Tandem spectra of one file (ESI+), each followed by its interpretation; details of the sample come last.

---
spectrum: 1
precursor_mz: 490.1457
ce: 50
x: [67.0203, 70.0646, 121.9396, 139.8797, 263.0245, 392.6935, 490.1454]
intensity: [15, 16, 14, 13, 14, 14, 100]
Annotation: Unknown. Eluted at 7.5 min.

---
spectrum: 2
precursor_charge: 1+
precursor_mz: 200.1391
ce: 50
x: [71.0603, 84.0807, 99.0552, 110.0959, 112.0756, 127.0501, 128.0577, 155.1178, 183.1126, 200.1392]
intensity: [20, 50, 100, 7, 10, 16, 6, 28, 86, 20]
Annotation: The ion is C9H18N3O2+. (p = 0.99). Eluted at 7.5 min.
Structure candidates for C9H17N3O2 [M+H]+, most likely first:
  3-(4-aminobutyl)-6-methylpiperazine-2,5-dione, CC1NC(=O)C(CCCCN)NC1=O (0.27)
  other (0.73)
Fragment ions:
  m/z 200.1392 C9H18N3O2+ (precursor)
  m/z 183.1126 C9H15N2O2+ loss of NH3
  m/z 155.1178 C8H15N2O+ loss of CH3NO
  m/z 127.0501 C5H7N2O2+ loss of C4H11N
  m/z 112.0756 C6H10NO+ loss of C3H8N2O
  m/z 110.0959 C7H12N+ loss of C2H6N2O2
  m/z 99.0552 C4H7N2O+ loss of C5H11NO
  m/z 84.0807 C5H10N+ loss of C4H8N2O2
  m/z 71.0603 C3H7N2+ loss of C6H11NO2

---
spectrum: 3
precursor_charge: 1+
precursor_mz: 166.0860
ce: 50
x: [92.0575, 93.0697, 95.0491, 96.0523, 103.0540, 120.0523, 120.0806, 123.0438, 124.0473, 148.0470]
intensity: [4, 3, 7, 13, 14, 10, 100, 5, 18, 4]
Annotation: The ion is C9H12NO2+. (p = 1.00). Eluted at 7.5 min.
Fragment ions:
  m/z 123.0438 C7H7O2+ loss of C2H5N
  m/z 120.0806 C8H10N+ loss of CH2O2
  m/z 103.0540 C8H7+ loss of CH5NO2
  m/z 95.0491 C6H7O+ loss of C3H5NO

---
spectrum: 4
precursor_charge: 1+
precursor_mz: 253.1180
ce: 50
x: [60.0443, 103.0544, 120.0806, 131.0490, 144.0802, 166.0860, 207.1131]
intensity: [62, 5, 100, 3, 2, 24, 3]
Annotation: Formula C12H16N2O4, ion [M+H]+. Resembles Ser-phe (NC(CO)C(=O)NC(Cc1ccccc1)C(=O)O) but not peak for peak; possibly an isomer. Eluted at 7.5 min.
Fragment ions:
  m/z 207.1131 C11H15N2O2+ loss of CH2O2
  m/z 166.0860 C9H12NO2+ loss of C3H5NO2
  m/z 144.0802 C10H10N+ loss of C2H7NO4
  m/z 131.0490 C9H7O+ loss of C3H10N2O3
  m/z 120.0806 C8H10N+ loss of C4H7NO4
  m/z 60.0443 C2H6NO+ loss of C10H11NO3

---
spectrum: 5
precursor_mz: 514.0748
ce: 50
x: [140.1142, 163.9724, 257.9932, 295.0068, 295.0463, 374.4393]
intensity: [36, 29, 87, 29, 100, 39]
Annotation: Not annotated. Eluted at 7.5 min.

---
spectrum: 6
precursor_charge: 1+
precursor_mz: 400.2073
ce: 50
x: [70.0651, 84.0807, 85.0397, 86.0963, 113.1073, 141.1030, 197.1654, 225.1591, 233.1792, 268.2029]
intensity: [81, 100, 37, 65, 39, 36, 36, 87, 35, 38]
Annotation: The ion is C18H30N3O7+. Another ion of the same compound would help confirm this. (p = 0.90). Eluted at 7.6 min.
Fragment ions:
  m/z 225.1591 C12H21N2O2+ loss of C6H9NO5
  m/z 197.1654 C11H21N2O+
  m/z 141.1030 C7H13N2O+
  m/z 113.1073 C6H13N2+
  m/z 86.0963 C5H12N+
  m/z 85.0397 C3H5N2O+
  m/z 84.0807 C5H10N+
  m/z 70.0651 C4H8N+

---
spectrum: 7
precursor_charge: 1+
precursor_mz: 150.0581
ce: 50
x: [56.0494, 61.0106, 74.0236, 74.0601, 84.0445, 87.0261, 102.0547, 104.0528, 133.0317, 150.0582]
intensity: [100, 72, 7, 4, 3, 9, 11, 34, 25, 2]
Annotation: [M+H]+, C5H11NO2S, CSCCC(N)C(=O)O, Methionine [level 2] Isomers are not excluded. Eluted at 7.6 min.
Fragment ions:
  m/z 150.0582 C5H12NO2S+ (precursor)
  m/z 133.0317 C5H9O2S+ loss of NH3
  m/z 104.0528 C4H10NS+ loss of CH2O2
  m/z 102.0547 C4H8NO2+ loss of CH4S
  m/z 87.0261 C4H7S+ loss of CH5NO2
  m/z 84.0445 C4H6NO+ loss of CH6OS
  m/z 74.0601 C3H8NO+ loss of C2H4OS
  m/z 74.0236 C2H4NO2+ loss of C3H8S
  m/z 61.0106 C2H5S+ loss of C3H7NO2
  m/z 56.0494 C3H6N+ loss of C2H6O2S

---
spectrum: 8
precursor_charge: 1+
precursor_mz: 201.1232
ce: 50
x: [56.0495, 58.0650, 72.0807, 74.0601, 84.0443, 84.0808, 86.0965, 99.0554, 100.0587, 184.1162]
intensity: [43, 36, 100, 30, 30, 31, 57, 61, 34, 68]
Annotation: The ion is C9H17N2O3+. (p = 1.00). Eluted at 7.6 min.
Structure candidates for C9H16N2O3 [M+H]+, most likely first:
  3-[(1R)-1-hydroxyethyl]-6-propan-2-ylpiperazine-2,5-dione, CC(C)C1NC(=O)C(C(C)O)NC1=O (0.15)
  other (0.85)
Fragment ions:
  m/z 99.0554 C4H7N2O+ loss of C5H10O2
  m/z 86.0965 C5H12N+ loss of C4H5NO3
  m/z 84.0808 C5H10N+ loss of C4H7NO3
  m/z 84.0443 C4H6NO+ loss of C5H11NO2
  m/z 74.0601 C3H8NO+ loss of C6H9NO2
  m/z 72.0807 C4H10N+ loss of C5H7NO3
  m/z 58.0650 C3H8N+ loss of C6H9NO3
  m/z 56.0495 C3H6N+ loss of C6H11NO3

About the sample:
Acquired on: Thermo Orbitrap Exploris 240
Sample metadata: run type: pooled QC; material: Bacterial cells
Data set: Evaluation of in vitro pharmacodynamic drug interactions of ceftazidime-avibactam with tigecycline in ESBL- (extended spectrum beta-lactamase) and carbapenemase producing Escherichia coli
